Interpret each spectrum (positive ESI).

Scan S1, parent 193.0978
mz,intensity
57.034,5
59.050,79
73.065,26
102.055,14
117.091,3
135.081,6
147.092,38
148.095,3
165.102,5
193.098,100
Ion formula C10H13N2O2+; adduct and structure open. (p = 0.95). Eluted at 2.3 min.
Possible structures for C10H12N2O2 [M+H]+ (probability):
- 1-pyridin-3-ylpyrrolidine-2-carboxylic acid, O=C(O)C1CCCN1c1cccnc1 0.07
- 2-(5,6,7,8-tetrahydro-1,8-naphthyridin-2-yl)acetic acid, O=C(O)Cc1ccc2c(n1)NCCC2 0.03
- none of these 0.90
Fragment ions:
- 57.034 C3H5O+
- 59.050 C3H7O+
- 73.065 C4H9O+
- 102.055 C4H8NO2+ (C6H5N lost)
- 135.081 C9H11O+ (CH2N2O lost)
- 147.092 C9H11N2+ (CH2O2 lost)
- 165.102 C9H13N2O+ (CO lost)
- 193.098 C10H13N2O2+ (precursor)

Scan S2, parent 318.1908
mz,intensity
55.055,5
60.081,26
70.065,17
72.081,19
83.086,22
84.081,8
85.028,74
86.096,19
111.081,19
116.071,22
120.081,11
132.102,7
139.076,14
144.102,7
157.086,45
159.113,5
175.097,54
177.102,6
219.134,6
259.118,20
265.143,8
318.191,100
Lipid: CAR 8:1;O2 (C15H27NO6, [M+H]+). Eluted at 2.3 min.
Fragment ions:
- 55.055 C4H7+
- 60.081 C3H10N+
- 70.065 C4H8N+
- 72.081 C4H10N+
- 83.086 C6H11+
- 84.081 C5H10N+
- 85.028 C4H5O2+
- 86.096 C5H12N+
- 111.081 C7H11O+
- 116.071 C5H10NO2+
- 120.081 C8H10N+
- 132.102 C6H14NO2+
- 139.076 C8H11O2+
- 144.102 C7H14NO2+
- 157.086 C8H13O3+
- 175.097 C8H15O4+
- 259.118 C12H19O6+ (C3H9N lost)
- 265.143 C15H21O4+ (2 H2O + NH3 lost)
- 318.191 C15H28NO6+ (precursor)

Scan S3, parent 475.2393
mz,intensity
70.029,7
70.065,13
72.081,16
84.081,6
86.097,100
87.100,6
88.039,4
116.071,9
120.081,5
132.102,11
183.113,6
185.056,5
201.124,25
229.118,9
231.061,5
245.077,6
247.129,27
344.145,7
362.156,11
C20H35N4O9+; most likely C20H34N4O9 as [M+H]+. No structure assigned. (p = 0.98). Eluted at 2.3 min.
Fragment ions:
- 70.029 C3H4NO+
- 70.065 C4H8N+
- 72.081 C4H10N+
- 84.081 C5H10N+
- 86.097 C5H12N+
- 88.039 C3H6NO2+
- 116.071 C5H10NO2+
- 120.081 C8H10N+
- 132.102 C6H14NO2+
- 183.113 C9H15N2O2+
- 185.056 C7H9N2O4+
- 201.124 C9H17N2O3+
- 229.118 C10H17N2O4+
- 231.061 C8H11N2O6+
- 245.077 C9H13N2O6+
- 247.129 C10H19N2O5+
- 344.145 C14H22N3O7+
- 362.156 C14H24N3O8+

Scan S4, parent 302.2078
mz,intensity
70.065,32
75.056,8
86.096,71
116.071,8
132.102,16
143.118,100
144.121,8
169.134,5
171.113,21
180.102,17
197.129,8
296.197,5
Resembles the [M+H]+ spectrum of Gly-Ile (CCC(C)C(NC(=O)CN)C(=O)O, m/z 189.1234); the precursor differs by +C6H11NO. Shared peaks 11, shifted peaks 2. So [M+H]+ of C14H27N3O4. The link is tentative. Eluted at 2.6 min.
Fragment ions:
- 70.065 C4H8N+
- 75.056 C2H7N2O+
- 86.096 C5H12N+
- 116.071 C5H10NO2+
- 132.102 C6H14NO2+
- 143.118 C7H15N2O+
- 169.134 C9H17N2O+
- 171.113 C8H15N2O2+
- 197.129 C10H17N2O2+

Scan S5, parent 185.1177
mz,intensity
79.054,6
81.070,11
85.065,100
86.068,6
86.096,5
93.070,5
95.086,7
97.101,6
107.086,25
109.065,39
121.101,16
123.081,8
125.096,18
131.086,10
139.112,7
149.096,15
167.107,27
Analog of 6-[(2Z)-pent-2-en-1-yl]oxan-2-one (CCC=CCC1CCCC(=O)O1); mass difference +15.9949, +O. 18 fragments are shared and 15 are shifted. So [M+H]+ of C10H16O3. The link is tentative. Eluted at 2.6 min.
Fragment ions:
- 79.054 C6H7+
- 81.070 C6H9+
- 85.065 C5H9O+
- 93.070 C7H9+ (C3H8O3 lost)
- 95.086 C7H11+ (C3H6O3 lost)
- 97.101 C7H13+ (C3H4O3 lost)
- 107.086 C8H11+ (C2H6O3 lost)
- 109.065 C7H9O+ (C3H8O2 lost)
- 123.081 C8H11O+ (C2H6O2 lost)
- 125.096 C8H13O+ (C2H4O2 lost)
- 139.112 C9H15O+ (CH2O2 lost)
- 149.096 C10H13O+ (2 H2O lost)
- 167.107 C10H15O2+ (H2O lost)

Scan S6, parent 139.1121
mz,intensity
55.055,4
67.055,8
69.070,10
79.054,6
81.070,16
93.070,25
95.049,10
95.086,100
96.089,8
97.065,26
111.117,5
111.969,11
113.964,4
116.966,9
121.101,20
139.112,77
Ion formula C9H15O+; adduct and structure open. (p = 1.00). Eluted at 2.6 min.
Fragment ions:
- 55.055 C4H7+ (C5H8O lost)
- 67.055 C5H7+ (C4H8O lost)
- 69.070 C5H9+ (C4H6O lost)
- 79.054 C6H7+ (C3H8O lost)
- 81.070 C6H9+ (C3H6O lost)
- 93.070 C7H9+ (C2H6O lost)
- 95.049 C6H7O+ (C3H8 lost)
- 95.086 C7H11+ (C2H4O lost)
- 97.065 C6H9O+ (C3H6 lost)
- 111.117 C8H15+ (CO lost)
- 121.101 C9H13+ (H2O lost)
- 139.112 C9H15O+ (precursor)

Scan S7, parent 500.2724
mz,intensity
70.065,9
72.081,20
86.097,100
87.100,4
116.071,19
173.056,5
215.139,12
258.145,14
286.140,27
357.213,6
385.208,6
C22H38N5O8+; most likely C22H37N5O8 as [M+H]+. No structure assigned. Class: Polypeptides. (p = 0.98). Eluted at 2.6 min.
Possible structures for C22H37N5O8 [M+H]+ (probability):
- CCC(C)C(NC(=O)CNC(=O)C(N)CC(=O)O)C(=O)NC(C(=O)N1CCCC1C(=O)O)C(C)C (in silico) 0.12
- none of these 0.88
Fragment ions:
- 70.065 C4H8N+
- 72.081 C4H10N+
- 86.097 C5H12N+
- 116.071 C5H10NO2+
- 173.056 C6H9N2O4+
- 215.139 C10H19N2O3+
- 258.145 C11H20N3O4+
- 286.140 C12H20N3O5+
- 357.213 C16H29N4O5+
- 385.208 C17H29N4O6+

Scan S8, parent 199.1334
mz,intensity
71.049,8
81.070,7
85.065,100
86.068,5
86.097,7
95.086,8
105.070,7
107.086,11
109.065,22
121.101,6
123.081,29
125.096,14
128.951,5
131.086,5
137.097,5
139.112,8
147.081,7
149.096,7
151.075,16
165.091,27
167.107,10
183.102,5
C11H19O3+; most likely C11H18O3 as [M+H]+. No structure assigned. (p = 0.92). Eluted at 2.6 min.
Fragment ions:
- 71.049 C4H7O+
- 81.070 C6H9+
- 85.065 C5H9O+
- 95.086 C7H11+
- 105.070 C8H9+ (C3H10O3 lost)
- 107.086 C8H11+ (C3H8O3 lost)
- 109.065 C7H9O+ (C4H10O2 lost)
- 121.101 C9H13+ (C2H6O3 lost)
- 123.081 C8H11O+ (C3H8O2 lost)
- 125.096 C8H13O+ (C3H6O2 lost)
- 131.086 C10H11+ (CH8O3 lost)
- 137.097 C9H13O+ (C2H6O2 lost)
- 139.112 C9H15O+ (C2H4O2 lost)
- 147.081 C10H11O+ (CH8O2 lost)
- 149.096 C10H13O+ (CH6O2 lost)
- 151.075 C9H11O2+ (C2H8O lost)
- 165.091 C10H13O2+ (CH6O lost)
- 167.107 C10H15O2+ (CH4O lost)
- 183.102 C10H15O3+ (CH4 lost)

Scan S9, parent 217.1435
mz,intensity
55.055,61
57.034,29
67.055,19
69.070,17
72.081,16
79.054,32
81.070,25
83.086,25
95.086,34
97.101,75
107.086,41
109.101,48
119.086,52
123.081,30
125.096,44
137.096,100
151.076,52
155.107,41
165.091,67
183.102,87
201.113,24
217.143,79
Precursor ion composition C11H21O4+; no structure assigned. Eluted at 2.6 min.
Fragment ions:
- 55.055 C4H7+
- 57.034 C3H5O+
- 67.055 C5H7+
- 69.070 C5H9+
- 79.054 C6H7+
- 81.070 C6H9+
- 83.086 C6H11+
- 95.086 C7H11+
- 97.101 C7H13+
- 107.086 C8H11+
- 109.101 C8H13+
- 119.086 C9H11+ (C2H10O4 lost)
- 123.081 C8H11O+ (C3H10O3 lost)
- 125.096 C8H13O+ (C3H8O3 lost)
- 137.096 C9H13O+ (C2H8O3 lost)
- 151.076 C9H11O2+ (C2H10O2 lost)
- 155.107 C9H15O2+ (C2H6O2 lost)
- 165.091 C10H13O2+ (CH8O2 lost)
- 183.102 C10H15O3+ (CH6O lost)
- 201.113 C10H17O4+ (CH4 lost)
- 217.143 C11H21O4+ (precursor)

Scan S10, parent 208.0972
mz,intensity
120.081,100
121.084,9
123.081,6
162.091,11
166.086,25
Tentative: N-acetylphenylalanine (C11H13NO3, [M+H]+), CC(=O)NC(Cc1ccccc1)C(=O)O, or a close isomer. Eluted at 2.7 min.
Fragment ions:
- 120.081 C8H10N+ (C3H4O3 lost)
- 162.091 C10H12NO+ (CH2O2 lost)
- 166.086 C9H12NO2+ (C2H2O lost)

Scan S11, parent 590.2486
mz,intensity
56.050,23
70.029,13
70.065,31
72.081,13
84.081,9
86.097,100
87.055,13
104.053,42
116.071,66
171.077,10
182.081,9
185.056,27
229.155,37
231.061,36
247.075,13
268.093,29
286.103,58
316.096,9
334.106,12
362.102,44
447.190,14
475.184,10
C24H40N5O10S+; most likely C24H39N5O10S as [M+H]+. No structure assigned. Class: Polypeptides. (p = 0.98). Eluted at 2.7 min.
Fragment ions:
- 56.050 C3H6N+
- 70.029 C3H4NO+
- 70.065 C4H8N+
- 72.081 C4H10N+
- 84.081 C5H10N+
- 86.097 C5H12N+
- 87.055 C3H7N2O+
- 104.053 C4H10NS+
- 116.071 C5H10NO2+
- 171.077 C7H11N2O3+
- 182.081 C9H12NO3+
- 185.056 C7H9N2O4+
- 229.155 C11H21N2O3+
- 231.061 C8H11N2O6+
- 247.075 C9H15N2O4S+
- 268.093 C11H14N3O5+
- 286.103 C11H16N3O6+
- 334.106 C12H20N3O6S+
- 362.102 C13H20N3O7S+
- 447.190 C18H31N4O7S+
- 475.184 C22H27N4O8+

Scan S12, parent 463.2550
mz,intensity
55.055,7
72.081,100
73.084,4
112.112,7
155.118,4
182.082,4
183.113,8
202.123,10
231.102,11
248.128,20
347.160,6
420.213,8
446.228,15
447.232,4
C23H35N4O6+; most likely C23H34N4O6 as [M+H]+. No structure assigned. (p = 0.88). Eluted at 2.7 min.
Fragment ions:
- 55.055 C4H7+
- 72.081 C4H10N+
- 112.112 C7H14N+
- 155.118 C8H15N2O+
- 182.082 C9H12NO3+
- 183.113 C9H15N2O2+
- 202.123 C13H16NO+
- 231.102 C14H15O3+
- 248.128 C14H18NO3+
- 347.160 C18H23N2O5+
- 420.213 C21H30N3O6+ (C2H5N lost)
- 446.228 C23H32N3O6+ (NH3 lost)

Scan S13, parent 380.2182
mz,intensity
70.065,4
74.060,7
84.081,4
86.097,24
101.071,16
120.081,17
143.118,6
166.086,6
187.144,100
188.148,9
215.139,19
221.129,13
C19H30N3O5+; most likely C19H29N3O5 as [M+H]+. No structure assigned. Class: Polypeptides. (p = 0.98). Eluted at 2.8 min.
Possible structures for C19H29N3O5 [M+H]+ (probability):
- Thr-Ile-Phe, CCC(C)C(NC(=O)C(N)C(C)O)C(=O)NC(Cc1ccccc1)C(=O)O 0.44
- Thr-Leu-Phe, CC(C)CC(NC(=O)C(N)C(C)O)C(=O)NC(Cc1ccccc1)C(=O)O 0.07
- none of these 0.49
Fragment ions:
- 70.065 C4H8N+
- 74.060 C3H8NO+
- 84.081 C5H10N+
- 86.097 C5H12N+
- 101.071 C4H9N2O+
- 120.081 C8H10N+
- 143.118 C7H15N2O+
- 166.086 C9H12NO2+
- 187.144 C9H19N2O2+
- 215.139 C10H19N2O3+
- 221.129 C12H17N2O2+

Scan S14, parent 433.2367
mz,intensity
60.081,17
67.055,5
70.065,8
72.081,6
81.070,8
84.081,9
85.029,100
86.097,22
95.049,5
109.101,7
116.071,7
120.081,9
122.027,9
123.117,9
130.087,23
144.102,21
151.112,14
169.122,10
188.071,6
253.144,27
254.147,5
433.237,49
C20H37N2O6S+; most likely C20H36N2O6S as [M+H]+. No structure assigned. (p = 0.91). Eluted at 2.8 min.
Possible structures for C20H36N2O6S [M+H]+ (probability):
- CCCCCC=CC(CC(=O)OC(CC(=O)[O-])C[N+](C)(C)C)SCC(N)C(=O)O (in silico) 0.14
- CCCCCC=CC(CC(=O)OC(CCC(=O)[O-])[N+](C)(C)C)SCC(N)C(=O)O (in silico) 0.03
- none of these 0.83
Fragment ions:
- 60.081 C3H10N+
- 67.055 C5H7+
- 70.065 C4H8N+
- 72.081 C4H10N+
- 81.070 C6H9+
- 84.081 C5H10N+
- 85.029 C4H5O2+
- 86.097 C5H12N+
- 95.049 C6H7O+
- 109.101 C8H13+
- 116.071 C5H10NO2+
- 120.081 C8H10N+
- 122.027 C3H8NO2S+
- 123.117 C9H15+
- 130.087 C6H12NO2+
- 144.102 C7H14NO2+
- 151.112 C10H15O+
- 169.122 C10H17O2+
- 188.071 C11H10NO2+
- 253.144 C14H21O4+
- 433.237 C20H37N2O6S+ (precursor)

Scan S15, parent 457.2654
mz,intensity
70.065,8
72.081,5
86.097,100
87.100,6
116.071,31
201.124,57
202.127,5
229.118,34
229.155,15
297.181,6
C21H37N4O7+; most likely C21H36N4O7 as [M+H]+. No structure assigned. (p = 0.99). Eluted at 2.9 min.
Fragment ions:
- 70.065 C4H8N+
- 72.081 C4H10N+
- 86.097 C5H12N+
- 116.071 C5H10NO2+
- 201.124 C9H17N2O3+
- 229.118 C10H17N2O4+
- 229.155 C11H21N2O3+
- 297.181 C15H25N2O4+

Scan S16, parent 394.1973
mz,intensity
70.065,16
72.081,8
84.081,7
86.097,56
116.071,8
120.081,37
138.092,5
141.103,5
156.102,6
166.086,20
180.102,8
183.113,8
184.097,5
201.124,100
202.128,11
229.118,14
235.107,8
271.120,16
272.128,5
C19H28N3O6+; most likely C19H27N3O6 as [M+H]+. No structure assigned. Class: Polypeptides. (p = 0.96). Eluted at 2.9 min.
Possible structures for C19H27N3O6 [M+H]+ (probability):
- Asp-Ile-Phe, CCC(C)C(NC(=O)C(N)CC(=O)O)C(=O)NC(Cc1ccccc1)C(=O)O 0.52
- Asp-Leu-Phe, CC(C)CC(NC(=O)C(N)CC(=O)O)C(=O)NC(Cc1ccccc1)C(=O)O 0.07
- none of these 0.41
Fragment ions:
- 70.065 C4H8N+
- 72.081 C4H10N+
- 84.081 C5H10N+
- 86.097 C5H12N+
- 116.071 C5H10NO2+
- 120.081 C8H10N+
- 138.092 C8H12NO+
- 141.103 C7H13N2O+
- 156.102 C8H14NO2+
- 166.086 C9H12NO2+
- 180.102 C10H14NO2+
- 183.113 C9H15N2O2+
- 184.097 C9H14NO3+
- 201.124 C9H17N2O3+
- 229.118 C10H17N2O4+
- 235.107 C12H15N2O3+
- 271.120 C16H17NO3+•
- 272.128 C16H18NO3+

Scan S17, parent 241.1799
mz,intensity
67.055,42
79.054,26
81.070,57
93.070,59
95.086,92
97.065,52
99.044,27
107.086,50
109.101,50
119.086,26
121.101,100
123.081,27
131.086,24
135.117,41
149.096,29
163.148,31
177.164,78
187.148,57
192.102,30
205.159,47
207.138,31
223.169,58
Ion formula C14H25O3+; adduct and structure open. (p = 0.99). Eluted at 3.0 min.
Fragment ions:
- 67.055 C5H7+
- 79.054 C6H7+
- 81.070 C6H9+
- 93.070 C7H9+
- 95.086 C7H11+
- 97.065 C6H9O+
- 99.044 C5H7O2+
- 107.086 C8H11+
- 109.101 C8H13+
- 119.086 C9H11+
- 121.101 C9H13+
- 123.081 C8H11O+
- 131.086 C10H11+
- 135.117 C10H15+
- 163.148 C12H19+ (C2H6O3 lost)
- 177.164 C13H21+ (CH2O2 + H2O lost)
- 187.148 C14H19+ (3 H2O lost)
- 205.159 C14H21O+ (2 H2O lost)
- 207.138 C13H19O2+ (CH6O lost)
- 223.169 C14H23O2+ (H2O lost)

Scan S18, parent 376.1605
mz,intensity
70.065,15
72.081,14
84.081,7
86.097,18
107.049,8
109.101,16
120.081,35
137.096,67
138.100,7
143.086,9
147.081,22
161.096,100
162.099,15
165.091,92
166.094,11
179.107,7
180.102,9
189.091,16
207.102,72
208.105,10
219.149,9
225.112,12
Ion formula C16H26NO9+; adduct and structure open. (p = 0.93). Eluted at 3.0 min.
Fragment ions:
- 107.049 C7H7O+
- 109.101 C8H13+
- 137.096 C9H13O+
- 143.086 C11H11+
- 147.081 C10H11O+
- 161.096 C11H13O+
- 165.091 C10H13O2+
- 179.107 C11H15O2+
- 180.102 C10H14NO2+
- 189.091 C12H13O2+
- 207.102 C12H15O3+
- 225.112 C12H17O4+

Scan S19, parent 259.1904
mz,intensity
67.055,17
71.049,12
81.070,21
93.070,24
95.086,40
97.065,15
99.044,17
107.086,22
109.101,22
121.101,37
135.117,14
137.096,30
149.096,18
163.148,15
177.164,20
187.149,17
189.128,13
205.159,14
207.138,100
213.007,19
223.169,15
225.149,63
C14H27O4+; most likely C14H26O4 as [M+H]+. No structure assigned. (p = 0.98). Eluted at 3.0 min.
Fragment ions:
- 67.055 C5H7+
- 71.049 C4H7O+
- 81.070 C6H9+
- 93.070 C7H9+
- 95.086 C7H11+
- 97.065 C6H9O+
- 99.044 C5H7O2+
- 107.086 C8H11+
- 109.101 C8H13+
- 121.101 C9H13+
- 135.117 C10H15+
- 137.096 C9H13O+
- 163.148 C12H19+ (C2H8O4 lost)
- 177.164 C13H21+ (CH6O4 lost)
- 187.149 C14H19+ (H8O4 lost)
- 189.128 C13H17O+ (CH10O3 lost)
- 205.159 C14H21O+ (3 H2O lost)
- 207.138 C13H19O2+ (CH8O2 lost)
- 223.169 C14H23O2+ (2 H2O lost)
- 225.149 C13H21O3+ (CH6O lost)

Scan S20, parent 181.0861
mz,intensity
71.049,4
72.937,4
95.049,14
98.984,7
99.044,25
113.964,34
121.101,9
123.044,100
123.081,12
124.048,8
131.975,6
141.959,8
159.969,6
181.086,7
Ion formula C10H13O3+; adduct and structure open. (p = 0.99). Eluted at 3.0 min.
Fragment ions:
- 71.049 C4H7O+
- 95.049 C6H7O+ (C4H6O2 lost)
- 99.044 C5H7O2+ (C5H6O lost)
- 123.044 C7H7O2+ (C3H6O lost)
- 123.081 C8H11O+ (C2H2O2 lost)
- 181.086 C10H13O3+ (precursor)

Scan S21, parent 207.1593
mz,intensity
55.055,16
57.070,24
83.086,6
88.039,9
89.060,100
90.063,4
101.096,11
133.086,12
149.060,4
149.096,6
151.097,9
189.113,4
Ion formula C10H23O4+; adduct and structure open. Class: Organooxygen compounds. (p = 1.00). Eluted at 3.1 min.
Fragment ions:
- 55.055 C4H7+
- 57.070 C4H9+
- 83.086 C6H11+
- 89.060 C4H9O2+
- 101.096 C6H13O+
- 133.086 C6H13O3+ (C4H10O lost)
- 151.097 C6H15O4+ (C4H8 lost)

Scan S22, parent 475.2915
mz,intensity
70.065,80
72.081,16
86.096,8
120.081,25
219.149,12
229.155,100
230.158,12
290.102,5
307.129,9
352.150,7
C25H39N4O5+; most likely C25H38N4O5 as [M+H]+. No structure assigned. Class: Polypeptides. (p = 1.00). Eluted at 3.1 min.
Possible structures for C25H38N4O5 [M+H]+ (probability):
- CCC(C)C(NC(=O)C1CCCN1C(=O)C(Cc1ccccc1)NC(=O)C(N)C(C)C)C(=O)O (in silico) 0.08
- CC(C)CC(NC(=O)C1CCCN1C(=O)C(Cc1ccccc1)NC(=O)C(N)C(C)C)C(=O)O (in silico) 0.07
- none of these 0.85
Fragment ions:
- 70.065 C4H8N+
- 72.081 C4H10N+
- 86.096 C5H12N+
- 120.081 C8H10N+
- 219.149 C13H19N2O+
- 229.155 C11H21N2O3+
- 290.102 C15H16NO5+
- 307.129 C15H19N2O5+

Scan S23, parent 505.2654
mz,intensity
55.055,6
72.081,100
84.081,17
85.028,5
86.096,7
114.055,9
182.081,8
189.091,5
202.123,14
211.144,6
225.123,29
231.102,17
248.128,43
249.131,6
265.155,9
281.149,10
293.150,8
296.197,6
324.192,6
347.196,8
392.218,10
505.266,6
C25H37N4O7+; most likely C25H36N4O7 as [M+H]+. No structure assigned. (p = 0.93). Eluted at 3.1 min.
Possible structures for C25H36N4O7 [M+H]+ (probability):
- CC(=O)NC(C)C(=O)NC1C(=O)NC(C(C)C)C(=O)NC(C(=O)O)Cc2ccc(cc2)OC1C(C)C (in silico) 0.15
- none of these 0.85
Fragment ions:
- 55.055 C4H7+
- 72.081 C4H10N+
- 84.081 C5H10N+
- 85.028 C4H5O2+
- 86.096 C5H12N+
- 114.055 C5H8NO2+
- 182.081 C9H12NO3+
- 189.091 C12H13O2+
- 202.123 C13H16NO+
- 211.144 C11H19N2O2+
- 225.123 C11H17N2O3+
- 231.102 C14H15O3+
- 248.128 C14H18NO3+
- 265.155 C14H21N2O3+
- 281.149 C14H21N2O4+
- 293.150 C15H21N2O4+
- 296.197 C15H26N3O3+
- 324.192 C16H26N3O4+
- 347.196 C19H27N2O4+
- 392.218 C20H30N3O5+
- 505.266 C25H37N4O7+ (precursor)

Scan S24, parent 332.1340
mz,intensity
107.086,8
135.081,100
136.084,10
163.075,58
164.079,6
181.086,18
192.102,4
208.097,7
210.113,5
Ion formula C14H22NO8+; adduct and structure open. (p = 0.94). Eluted at 3.1 min.
Fragment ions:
- 107.086 C8H11+
- 135.081 C9H11O+
- 163.075 C10H11O2+
- 181.086 C10H13O3+
- 192.102 C11H14NO2+
- 208.097 C11H14NO3+
- 210.113 C11H16NO3+

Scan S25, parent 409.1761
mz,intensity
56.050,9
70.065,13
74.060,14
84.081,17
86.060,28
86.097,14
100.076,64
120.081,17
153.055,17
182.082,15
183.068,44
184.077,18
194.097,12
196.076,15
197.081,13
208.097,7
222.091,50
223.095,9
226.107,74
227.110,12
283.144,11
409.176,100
C23H25N2O5+; most likely C23H24N2O5 as [M+H]+. No structure assigned. Class: Indoles and derivatives. (p = 0.98). Eluted at 3.2 min.
Possible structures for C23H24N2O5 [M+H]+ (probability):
- Oc1ccc(OCCNCC(O)COc2cccc3[nH]c4ccccc4c23)c(O)c1 (in silico) 0.09
- Oc1ccc(O)c(OCCNCC(O)COc2cccc3[nH]c4ccccc4c23)c1 (in silico) 0.04
- none of these 0.87
Fragment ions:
- 56.050 C3H6N+
- 70.065 C4H8N+
- 74.060 C3H8NO+
- 84.081 C5H10N+
- 86.060 C4H8NO+
- 86.097 C5H12N+
- 100.076 C5H10NO+
- 120.081 C8H10N+
- 153.055 C8H9O3+
- 182.082 C9H12NO3+
- 183.068 C12H9NO+•
- 194.097 C14H12N+
- 196.076 C13H10NO+
- 197.081 C10H13O4+
- 208.097 C11H14NO3+
- 222.091 C15H12NO+
- 226.107 C11H16NO4+
- 283.144 C17H19N2O2+
- 409.176 C23H25N2O5+ (precursor)
